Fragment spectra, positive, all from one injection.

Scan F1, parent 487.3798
59.064 <14>
85.105 <19>
97.104 <14>
111.114 <22>
123.117 <20>
135.083 <22>
151.076 <85> = C9H11O2+
157.102 <16>
161.100 <15>
163.076 <40> = C10H11O2+
165.090 <225> = C10H13O2+
175.075 <34> = C11H11O2+
177.091 <78> = C11H13O2+
187.109 <21>
189.091 <83> = C12H13O2+
191.108 <64> = C12H15O2+
203.108 <199> = C13H15O2+
203.144 <15>
205.124 <29>
217.124 <64> = C14H17O2+
227.152 <22>
231.139 <95> = C15H19O2+
245.157 <51>
263.128 <15>
301.218 <19>
315.236 <27>
371.311 <31>
381.354 <14>
399.332 <14>
409.348 <34> = C29H45O+ (C2H6O3 lost)
417.369 <22>
427.358 <599> = C29H47O2+ (C2H4O2 lost)
445.276 <15>
445.370 <543> = C29H49O3+ (C2H2O lost)
469.417 <54>
487.379 <999> = C31H51O4+ (precursor)
Assignment: The ion is C31H51O4+. Estimated probability 1.00. RT = 4.9 min

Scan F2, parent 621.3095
159.080 <9>
205.040 <9>
213.165 <9>
215.143 <19> = C15H19O+
223.052 <76> = C11H12O3P+
241.064 <9>
241.195 <8>
243.175 <8>
271.206 <50> = C19H27O+
279.115 <72>
297.128 <13>
335.179 <68>
397.062 <27> = C17H19O7P2+
433.156 <29> = C19H31O7P2+
453.124 <120> = C21H27O7P2+
509.186 <370> = C25H35O7P2+
565.248 <224> = C29H43O7P2+ (C4H8 lost)
621.311 <999> = C33H51O7P2+ (precursor)
Assignment: Ion C33H51O7P2+, likely [M+H]+ of C33H50O7P2; structure open. Likely class: Benzene and substituted derivatives. Estimated probability 0.95. RT = 4.7 min.
Chance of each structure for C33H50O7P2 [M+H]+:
  CC(C)(C)c1ccc(OP2OCC3(CO2)COP(=O)(Oc2ccc(C(C)(C)C)cc2C(C)(C)C)OC3)c(C(C)(C)C)c1: 0.30
  CC(C)(C)c1ccc(OP2(=O)OCC3(CO2)COP(=O)(c2ccc(C(C)(C)C)cc2C(C)(C)C)OC3)c(C(C)(C)C)c1 (in silico): 0.04
  not listed: 0.66

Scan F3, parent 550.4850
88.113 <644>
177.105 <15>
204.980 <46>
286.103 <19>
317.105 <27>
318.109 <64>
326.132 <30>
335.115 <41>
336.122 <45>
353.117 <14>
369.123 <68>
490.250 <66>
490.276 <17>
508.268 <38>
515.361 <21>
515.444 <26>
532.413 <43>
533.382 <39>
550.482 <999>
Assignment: No confident match or formula. RT = 5.0 min

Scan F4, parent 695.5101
340.367 <21>
344.354 <58> = C21H46NO2+
512.443 <237>
512.469 <19>
580.537 <139>
636.436 <400> = C34H64NNaO6P+ (C3H9N lost)
695.508 <999> = C37H73N2NaO6P+ (precursor)
Assignment: [M+Na]+ of SM 32:2;O2, C37H73N2O6P. Estimated probability 0.96. RT = 4.6 min

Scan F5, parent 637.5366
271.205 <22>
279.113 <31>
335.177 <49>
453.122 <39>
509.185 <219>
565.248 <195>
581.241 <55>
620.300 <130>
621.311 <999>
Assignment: No annotation. RT = 4.9 min

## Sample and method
Organism or sample type: Homo sapiens
Study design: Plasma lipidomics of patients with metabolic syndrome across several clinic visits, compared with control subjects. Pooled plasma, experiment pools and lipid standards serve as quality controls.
Time: visit 1
Clinical group: metabolic syndrome
Material: plasma
Dataset: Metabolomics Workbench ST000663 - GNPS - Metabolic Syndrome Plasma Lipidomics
